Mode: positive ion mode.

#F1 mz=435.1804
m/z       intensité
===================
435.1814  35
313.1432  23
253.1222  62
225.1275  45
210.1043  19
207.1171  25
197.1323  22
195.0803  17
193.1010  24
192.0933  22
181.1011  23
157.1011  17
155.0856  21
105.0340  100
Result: Composition C26H27O6+; not identified further. Collision energy 27.5.
Peak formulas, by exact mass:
m/z 105.0340 C7H5O+
m/z 155.0856 C12H11+
m/z 157.1011 C12H13+
m/z 181.1011 C14H13+
m/z 192.0933 C15H12+•
m/z 193.1010 C15H13+
m/z 195.0803 C14H11O+
m/z 197.1323 C15H17+
m/z 207.1171 C16H15+
m/z 210.1043 C15H14O+•
m/z 225.1275 C16H17O+
m/z 253.1222 C17H17O2+ loss of C9H10O4
m/z 313.1432 C19H21O4+ loss of C7H6O2
m/z 435.1814 C26H27O6+ precursor

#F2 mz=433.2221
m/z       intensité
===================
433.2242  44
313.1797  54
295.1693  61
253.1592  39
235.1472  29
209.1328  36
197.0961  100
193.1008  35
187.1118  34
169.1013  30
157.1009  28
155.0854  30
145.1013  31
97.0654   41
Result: Composition C24H33O7+; not identified further. Likely class: Prenol lipids. Collision energy 27.5.
Peak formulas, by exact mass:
m/z 97.0654 C6H9O+
m/z 145.1013 C11H13+
m/z 155.0854 C12H11+
m/z 157.1009 C12H13+
m/z 169.1013 C13H13+
m/z 187.1118 C13H15O+
m/z 193.1008 C15H13+
m/z 197.0961 C14H13O+
m/z 209.1328 C16H17+
m/z 253.1592 C18H21O+ loss of C6H12O6
m/z 295.1693 C20H23O2+ loss of C4H10O5
m/z 313.1797 C20H25O3+ loss of C4H8O4
m/z 433.2242 C24H33O7+ precursor

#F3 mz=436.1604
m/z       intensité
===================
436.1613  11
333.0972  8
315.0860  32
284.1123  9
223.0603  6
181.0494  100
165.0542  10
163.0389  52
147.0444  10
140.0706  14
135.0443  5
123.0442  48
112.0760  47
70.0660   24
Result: Ion C21H26NO9+, likely [M+H]+ of C21H25NO9; structure open. Collision energy 27.5.
Peak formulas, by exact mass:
m/z 70.0660 C4H8N+
m/z 112.0760 C6H10NO+
m/z 123.0442 C7H7O2+
m/z 135.0443 C8H7O2+
m/z 140.0706 C7H10NO2+
m/z 147.0444 C9H7O2+
m/z 163.0389 C9H7O3+
m/z 165.0542 C9H9O3+
m/z 181.0494 C9H9O4+
m/z 223.0603 C11H11O5+
m/z 284.1123 C13H18NO6+ loss of C8H8O3
m/z 315.0860 C17H15O6+ loss of C4H11NO3
m/z 333.0972 C17H17O7+ loss of C4H9NO2
m/z 436.1613 C21H26NO9+ precursor

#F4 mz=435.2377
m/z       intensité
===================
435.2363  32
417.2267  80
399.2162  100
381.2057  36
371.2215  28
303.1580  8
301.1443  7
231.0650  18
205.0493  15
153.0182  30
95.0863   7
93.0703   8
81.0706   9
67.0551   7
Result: Ion C24H35O7+, likely [M+H]+ of C24H34O7; structure open. Collision energy 27.5.
Peak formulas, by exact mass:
m/z 67.0551 C5H7+
m/z 81.0706 C6H9+
m/z 93.0703 C7H9+
m/z 95.0863 C7H11+
m/z 153.0182 C7H5O4+
m/z 205.0493 C11H9O4+
m/z 231.0650 C13H11O4+
m/z 301.1443 C18H21O4+ loss of C6H14O3
m/z 371.2215 C23H31O4+ loss of CH2O2 + H2O
m/z 381.2057 C24H29O4+ loss of 3 H2O
m/z 399.2162 C24H31O5+ loss of 2 H2O
m/z 417.2267 C24H33O6+ loss of H2O
m/z 435.2363 C24H35O7+ precursor

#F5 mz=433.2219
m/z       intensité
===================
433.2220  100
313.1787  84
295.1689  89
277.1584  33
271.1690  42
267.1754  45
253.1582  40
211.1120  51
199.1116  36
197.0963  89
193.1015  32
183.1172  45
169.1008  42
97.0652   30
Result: Composition C24H33O7+; not identified further. Collision energy 27.5.
Peak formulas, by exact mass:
m/z 97.0652 C6H9O+
m/z 169.1008 C13H13+
m/z 183.1172 C14H15+
m/z 193.1015 C15H13+
m/z 197.0963 C14H13O+
m/z 199.1116 C14H15O+
m/z 211.1120 C15H15O+
m/z 253.1582 C18H21O+ loss of C6H12O6
m/z 267.1754 C19H23O+ loss of C5H10O6
m/z 271.1690 C18H23O2+ loss of C6H10O5
m/z 295.1689 C20H23O2+ loss of C4H10O5
m/z 433.2220 C24H33O7+ precursor

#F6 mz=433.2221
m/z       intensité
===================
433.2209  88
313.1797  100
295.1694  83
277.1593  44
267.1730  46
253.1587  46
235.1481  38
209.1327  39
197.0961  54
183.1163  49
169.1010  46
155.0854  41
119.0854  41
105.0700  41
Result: Composition C24H33O7+; not identified further. Collision energy 27.5.
Peak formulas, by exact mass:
m/z 105.0700 C8H9+
m/z 119.0854 C9H11+
m/z 155.0854 C12H11+
m/z 169.1010 C13H13+
m/z 183.1163 C14H15+
m/z 197.0961 C14H13O+
m/z 209.1327 C16H17+
m/z 235.1481 C18H19+ loss of C6H14O7
m/z 253.1587 C18H21O+ loss of C6H12O6
m/z 295.1694 C20H23O2+ loss of C4H10O5
m/z 313.1797 C20H25O3+ loss of C4H8O4
m/z 433.2209 C24H33O7+ precursor

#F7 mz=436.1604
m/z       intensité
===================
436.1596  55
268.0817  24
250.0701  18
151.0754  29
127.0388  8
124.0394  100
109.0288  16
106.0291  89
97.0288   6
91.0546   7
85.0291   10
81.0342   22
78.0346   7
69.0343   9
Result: Ion C21H26NO9+, likely [M+H]+ of C21H25NO9; structure open. Likely class: Organooxygen compounds. Collision energy 27.5.
Peak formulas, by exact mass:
m/z 69.0343 C4H5O+
m/z 78.0346 C5H4N+
m/z 81.0342 C5H5O+
m/z 85.0291 C4H5O2+
m/z 91.0546 C7H7+
m/z 97.0288 C5H5O2+
m/z 106.0291 C6H4NO+
m/z 109.0288 C6H5O2+
m/z 124.0394 C6H6NO2+
m/z 127.0388 C6H7O3+
m/z 151.0754 C9H11O2+
m/z 268.0817 C12H14NO6+ loss of C9H12O3
m/z 436.1596 C21H26NO9+ precursor

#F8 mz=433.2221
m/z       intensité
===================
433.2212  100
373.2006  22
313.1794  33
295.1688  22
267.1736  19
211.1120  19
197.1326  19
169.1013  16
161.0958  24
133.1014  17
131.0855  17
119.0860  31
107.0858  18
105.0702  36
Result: Composition C24H33O7+; not identified further. Collision energy 27.5.
Peak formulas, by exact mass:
m/z 105.0702 C8H9+
m/z 107.0858 C8H11+
m/z 119.0860 C9H11+
m/z 131.0855 C10H11+
m/z 133.1014 C10H13+
m/z 161.0958 C11H13O+
m/z 169.1013 C13H13+
m/z 197.1326 C15H17+
m/z 211.1120 C15H15O+
m/z 295.1688 C20H23O2+ loss of C4H10O5
m/z 313.1794 C20H25O3+ loss of C4H8O4
m/z 373.2006 C22H29O5+ loss of C2H4O2
m/z 433.2212 C24H33O7+ precursor

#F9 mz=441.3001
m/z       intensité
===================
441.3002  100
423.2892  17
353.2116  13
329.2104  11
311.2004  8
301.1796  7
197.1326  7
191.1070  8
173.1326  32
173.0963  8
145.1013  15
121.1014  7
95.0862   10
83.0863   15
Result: Composition C28H41O4+; not identified further. Collision energy 27.5.
Peak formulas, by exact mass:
m/z 83.0863 C6H11+
m/z 95.0862 C7H11+
m/z 121.1014 C9H13+
m/z 145.1013 C11H13+
m/z 173.0963 C12H13O+
m/z 173.1326 C13H17+
m/z 191.1070 C12H15O2+
m/z 197.1326 C15H17+
m/z 301.1796 C19H25O3+ loss of C9H16O
m/z 311.2004 C21H27O2+ loss of C7H14O2
m/z 329.2104 C21H29O3+ loss of C7H12O
m/z 353.2116 C23H29O3+ loss of C5H12O
m/z 423.2892 C28H39O3+ loss of H2O
m/z 441.3002 C28H41O4+ precursor

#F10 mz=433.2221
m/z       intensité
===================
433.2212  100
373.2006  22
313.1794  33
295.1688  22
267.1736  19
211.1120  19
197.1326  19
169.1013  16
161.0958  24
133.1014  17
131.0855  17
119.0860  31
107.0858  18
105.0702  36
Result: Composition C24H33O7+; not identified further. Collision energy 27.5.
Peak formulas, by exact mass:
m/z 105.0702 C8H9+
m/z 107.0858 C8H11+
m/z 119.0860 C9H11+
m/z 131.0855 C10H11+
m/z 133.1014 C10H13+
m/z 161.0958 C11H13O+
m/z 169.1013 C13H13+
m/z 197.1326 C15H17+
m/z 211.1120 C15H15O+
m/z 295.1688 C20H23O2+ loss of C4H10O5
m/z 313.1794 C20H25O3+ loss of C4H8O4
m/z 373.2006 C22H29O5+ loss of C2H4O2
m/z 433.2212 C24H33O7+ precursor

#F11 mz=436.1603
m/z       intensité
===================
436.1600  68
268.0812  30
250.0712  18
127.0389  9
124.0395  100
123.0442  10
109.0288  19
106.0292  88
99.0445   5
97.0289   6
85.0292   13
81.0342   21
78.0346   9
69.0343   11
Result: Ion C21H26NO9+, likely [M+H]+ of C21H25NO9; structure open. Likely class: Organooxygen compounds. Collision energy 27.5.
Peak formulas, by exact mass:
m/z 69.0343 C4H5O+
m/z 78.0346 C5H4N+
m/z 81.0342 C5H5O+
m/z 85.0292 C4H5O2+
m/z 97.0289 C5H5O2+
m/z 99.0445 C5H7O2+
m/z 106.0292 C6H4NO+
m/z 109.0288 C6H5O2+
m/z 123.0442 C7H7O2+
m/z 124.0395 C6H6NO2+
m/z 127.0389 C6H7O3+
m/z 250.0712 C12H12NO5+ loss of C9H14O4
m/z 268.0812 C12H14NO6+ loss of C9H12O3
m/z 436.1600 C21H26NO9+ precursor

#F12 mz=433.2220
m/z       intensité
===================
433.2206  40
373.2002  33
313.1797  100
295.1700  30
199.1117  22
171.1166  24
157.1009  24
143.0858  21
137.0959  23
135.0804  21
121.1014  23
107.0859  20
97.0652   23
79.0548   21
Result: Composition C24H33O7+; not identified further. Collision energy 27.5.
Peak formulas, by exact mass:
m/z 79.0548 C6H7+
m/z 97.0652 C6H9O+
m/z 107.0859 C8H11+
m/z 121.1014 C9H13+
m/z 135.0804 C9H11O+
m/z 137.0959 C9H13O+
m/z 143.0858 C11H11+
m/z 157.1009 C12H13+
m/z 171.1166 C13H15+
m/z 199.1117 C14H15O+
m/z 295.1700 C20H23O2+ loss of C4H10O5
m/z 313.1797 C20H25O3+ loss of C4H8O4
m/z 373.2002 C22H29O5+ loss of C2H4O2
m/z 433.2206 C24H33O7+ precursor

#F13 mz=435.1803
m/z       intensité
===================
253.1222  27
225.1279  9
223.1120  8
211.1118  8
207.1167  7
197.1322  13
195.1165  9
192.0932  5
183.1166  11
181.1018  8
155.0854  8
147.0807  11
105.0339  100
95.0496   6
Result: Composition C26H27O6+; not identified further. Collision energy 27.5.
Peak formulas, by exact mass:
m/z 95.0496 C6H7O+
m/z 105.0339 C7H5O+
m/z 147.0807 C10H11O+
m/z 155.0854 C12H11+
m/z 181.1018 C14H13+
m/z 183.1166 C14H15+
m/z 195.1165 C15H15+
m/z 197.1322 C15H17+
m/z 207.1167 C16H15+
m/z 211.1118 C15H15O+
m/z 223.1120 C16H15O+
m/z 225.1279 C16H17O+
m/z 253.1222 C17H17O2+ loss of C9H10O4

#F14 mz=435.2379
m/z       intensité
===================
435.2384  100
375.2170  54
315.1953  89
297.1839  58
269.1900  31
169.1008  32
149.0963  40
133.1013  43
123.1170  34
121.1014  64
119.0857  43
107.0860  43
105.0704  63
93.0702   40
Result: Composition C24H35O7+; not identified further. Likely class: Prenol lipids. Collision energy 27.5.
Peak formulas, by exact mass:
m/z 93.0702 C7H9+
m/z 105.0704 C8H9+
m/z 107.0860 C8H11+
m/z 119.0857 C9H11+
m/z 121.1014 C9H13+
m/z 123.1170 C9H15+
m/z 133.1013 C10H13+
m/z 149.0963 C10H13O+
m/z 169.1008 C13H13+
m/z 269.1900 C19H25O+ loss of C5H10O6
m/z 315.1953 C20H27O3+ loss of C4H8O4
m/z 375.2170 C22H31O5+ loss of C2H4O2
m/z 435.2384 C24H35O7+ precursor

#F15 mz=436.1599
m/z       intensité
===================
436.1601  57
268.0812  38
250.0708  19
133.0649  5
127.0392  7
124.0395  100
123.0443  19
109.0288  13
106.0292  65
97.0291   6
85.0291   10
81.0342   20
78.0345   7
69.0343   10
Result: Ion C21H26NO9+, likely [M+H]+ of C21H25NO9; structure open. Likely class: Organooxygen compounds. Collision energy 27.5.
Peak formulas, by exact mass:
m/z 69.0343 C4H5O+
m/z 78.0345 C5H4N+
m/z 81.0342 C5H5O+
m/z 85.0291 C4H5O2+
m/z 97.0291 C5H5O2+
m/z 106.0292 C6H4NO+
m/z 109.0288 C6H5O2+
m/z 123.0443 C7H7O2+
m/z 124.0395 C6H6NO2+
m/z 127.0392 C6H7O3+
m/z 133.0649 C9H9O+
m/z 250.0708 C12H12NO5+ loss of C9H14O4
m/z 268.0812 C12H14NO6+ loss of C9H12O3
m/z 436.1601 C21H26NO9+ precursor

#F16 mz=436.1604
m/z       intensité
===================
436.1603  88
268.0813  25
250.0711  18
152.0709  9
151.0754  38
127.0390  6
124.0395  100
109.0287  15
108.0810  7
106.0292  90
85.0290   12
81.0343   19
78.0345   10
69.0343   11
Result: Ion C21H26NO9+, likely [M+H]+ of C21H25NO9; structure open. Likely class: Organooxygen compounds. Collision energy 27.5.
Peak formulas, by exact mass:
m/z 69.0343 C4H5O+
m/z 78.0345 C5H4N+
m/z 81.0343 C5H5O+
m/z 85.0290 C4H5O2+
m/z 106.0292 C6H4NO+
m/z 108.0810 C7H10N+
m/z 109.0287 C6H5O2+
m/z 124.0395 C6H6NO2+
m/z 127.0390 C6H7O3+
m/z 151.0754 C9H11O2+
m/z 152.0709 C8H10NO2+
m/z 250.0711 C12H12NO5+ loss of C9H14O4
m/z 268.0813 C12H14NO6+ loss of C9H12O3
m/z 436.1603 C21H26NO9+ precursor

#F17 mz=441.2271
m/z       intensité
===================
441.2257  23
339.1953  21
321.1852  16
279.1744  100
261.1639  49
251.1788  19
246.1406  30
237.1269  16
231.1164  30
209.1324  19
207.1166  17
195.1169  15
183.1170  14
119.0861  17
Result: Composition C26H33O6+; not identified further. Likely class: Prenol lipids. Collision energy 27.5.
Peak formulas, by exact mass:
m/z 119.0861 C9H11+
m/z 183.1170 C14H15+
m/z 195.1169 C15H15+
m/z 207.1166 C16H15+
m/z 209.1324 C16H17+
m/z 231.1164 C18H15+
m/z 237.1269 C17H17O+
m/z 246.1406 C19H18+•
m/z 251.1788 C19H23+ loss of C7H10O6
m/z 261.1639 C20H21+ loss of C6H12O6
m/z 279.1744 C20H23O+ loss of C6H10O5
m/z 321.1852 C22H25O2+ loss of C4H8O4
m/z 339.1953 C22H27O3+ loss of C4H6O3
m/z 441.2257 C26H33O6+ precursor

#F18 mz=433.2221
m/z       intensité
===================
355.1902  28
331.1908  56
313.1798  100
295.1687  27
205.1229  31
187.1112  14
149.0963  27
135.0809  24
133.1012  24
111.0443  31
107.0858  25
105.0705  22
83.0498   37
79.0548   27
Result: Composition C24H33O7+; not identified further. Collision energy 27.5.
Peak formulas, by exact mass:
m/z 79.0548 C6H7+
m/z 83.0498 C5H7O+
m/z 105.0705 C8H9+
m/z 107.0858 C8H11+
m/z 111.0443 C6H7O2+
m/z 133.1012 C10H13+
m/z 135.0809 C9H11O+
m/z 149.0963 C10H13O+
m/z 187.1112 C13H15O+
m/z 205.1229 C13H17O2+
m/z 295.1687 C20H23O2+ loss of C4H10O5
m/z 313.1798 C20H25O3+ loss of C4H8O4
m/z 331.1908 C20H27O4+ loss of C4H6O3
m/z 355.1902 C22H27O4+ loss of C2H6O3

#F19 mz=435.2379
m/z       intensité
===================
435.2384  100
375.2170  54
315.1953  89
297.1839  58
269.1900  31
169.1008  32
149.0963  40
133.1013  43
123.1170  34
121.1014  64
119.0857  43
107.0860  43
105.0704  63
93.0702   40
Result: Composition C24H35O7+; not identified further. Likely class: Prenol lipids. Collision energy 27.5.
Peak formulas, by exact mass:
m/z 93.0702 C7H9+
m/z 105.0704 C8H9+
m/z 107.0860 C8H11+
m/z 119.0857 C9H11+
m/z 121.1014 C9H13+
m/z 123.1170 C9H15+
m/z 133.1013 C10H13+
m/z 149.0963 C10H13O+
m/z 169.1008 C13H13+
m/z 269.1900 C19H25O+ loss of C5H10O6
m/z 315.1953 C20H27O3+ loss of C4H8O4
m/z 375.2170 C22H31O5+ loss of C2H4O2
m/z 435.2384 C24H35O7+ precursor

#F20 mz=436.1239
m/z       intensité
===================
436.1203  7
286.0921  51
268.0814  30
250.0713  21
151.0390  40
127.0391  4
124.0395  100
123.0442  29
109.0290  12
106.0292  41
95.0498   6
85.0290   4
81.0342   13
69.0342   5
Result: Ion C20H22NO10+, likely [M+H]+ of C20H21NO10; structure open. Collision energy 27.5.
Peak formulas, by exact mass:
m/z 69.0342 C4H5O+
m/z 81.0342 C5H5O+
m/z 85.0290 C4H5O2+
m/z 95.0498 C6H7O+
m/z 106.0292 C6H4NO+
m/z 109.0290 C6H5O2+
m/z 123.0442 C7H7O2+
m/z 124.0395 C6H6NO2+
m/z 127.0391 C6H7O3+
m/z 151.0390 C8H7O3+
m/z 250.0713 C12H12NO5+ loss of C8H10O5
m/z 268.0814 C12H14NO6+ loss of C8H8O4
m/z 286.0921 C12H16NO7+ loss of C8H6O3
m/z 436.1203 C20H22NO10+ precursor

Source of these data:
Organism listed for the study: Taxus wallichiana var. chinensis
Instrument: Q Exactive
Data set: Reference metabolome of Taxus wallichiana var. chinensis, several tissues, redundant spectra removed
